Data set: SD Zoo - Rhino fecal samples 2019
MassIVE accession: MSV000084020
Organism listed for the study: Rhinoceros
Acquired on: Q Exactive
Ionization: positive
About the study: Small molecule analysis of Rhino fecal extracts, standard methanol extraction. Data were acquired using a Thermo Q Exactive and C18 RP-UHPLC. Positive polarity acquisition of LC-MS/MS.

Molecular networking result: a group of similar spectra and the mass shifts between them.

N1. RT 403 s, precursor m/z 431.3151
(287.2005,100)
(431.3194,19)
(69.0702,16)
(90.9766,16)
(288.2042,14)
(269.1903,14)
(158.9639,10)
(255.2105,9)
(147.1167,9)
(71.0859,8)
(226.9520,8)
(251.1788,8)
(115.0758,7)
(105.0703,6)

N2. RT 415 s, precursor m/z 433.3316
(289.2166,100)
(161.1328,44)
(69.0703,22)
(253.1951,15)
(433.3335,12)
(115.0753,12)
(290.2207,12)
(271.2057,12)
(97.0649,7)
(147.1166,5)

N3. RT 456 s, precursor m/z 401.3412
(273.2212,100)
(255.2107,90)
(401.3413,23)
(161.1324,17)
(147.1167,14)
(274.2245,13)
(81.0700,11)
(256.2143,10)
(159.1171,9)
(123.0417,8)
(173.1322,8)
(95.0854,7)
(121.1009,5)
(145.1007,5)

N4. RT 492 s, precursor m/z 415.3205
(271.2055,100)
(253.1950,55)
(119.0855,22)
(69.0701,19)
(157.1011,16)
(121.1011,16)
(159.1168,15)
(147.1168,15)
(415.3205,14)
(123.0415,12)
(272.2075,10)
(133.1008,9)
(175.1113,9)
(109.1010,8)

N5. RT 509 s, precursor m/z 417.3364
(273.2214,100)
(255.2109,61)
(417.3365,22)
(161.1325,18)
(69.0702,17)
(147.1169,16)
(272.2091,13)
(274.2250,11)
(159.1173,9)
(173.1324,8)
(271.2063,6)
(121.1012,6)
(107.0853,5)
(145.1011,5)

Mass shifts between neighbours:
N5 = N3 +O (15.9951)
N5 = N4 +H2 (2.0159)
N2 = N5 +O (15.9952)
N1 = N5 +O -H2 (13.9787)

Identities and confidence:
N5: Fragment formulas: 273.2214 C19H29O+, 255.2109 C19H27+, 161.1325 C12H17+, 69.0702 C5H9+. Putatively Tigogenin (C27H44O3, [M+H]+): CC1CCC2(OC1)OC1CC3C4CCC5CC(O)CCC5(C)C4CCC3(C)C1C2C. Compound class: Lipids and lipid-like molecules / Prenol lipids.
N3: N5 -O, so C27H44O2 as [M+H]+; structure inferred from the neighbour only. Suggests one oxygen fewer (a deoxy form).
N4: Peaks explained: 271.2055 C19H27O+, 253.1950 C19H25+. [M+H]+ of C27H42O3. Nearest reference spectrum diosgenin, CC1CCC2(OC1)OC1CC3C4CC=C5CC(O)CCC5(C)C4CCC3(C)C1C2C; the fit is partial, so an isomer is as likely. Compound class: Prenol lipids.
N2: C27H45O4+; most likely C27H44O4 as [M+H]+. No structure assigned. Likely class: Prenol lipids.
N1: Fragment formulas: 287.2005 C19H27O2+, 269.1903 C19H25O+, 255.2105 C19H27+, 147.1167 C11H15+, 71.0859 C5H11+, 69.0702 C5H9+. The ion is C27H43O4+.
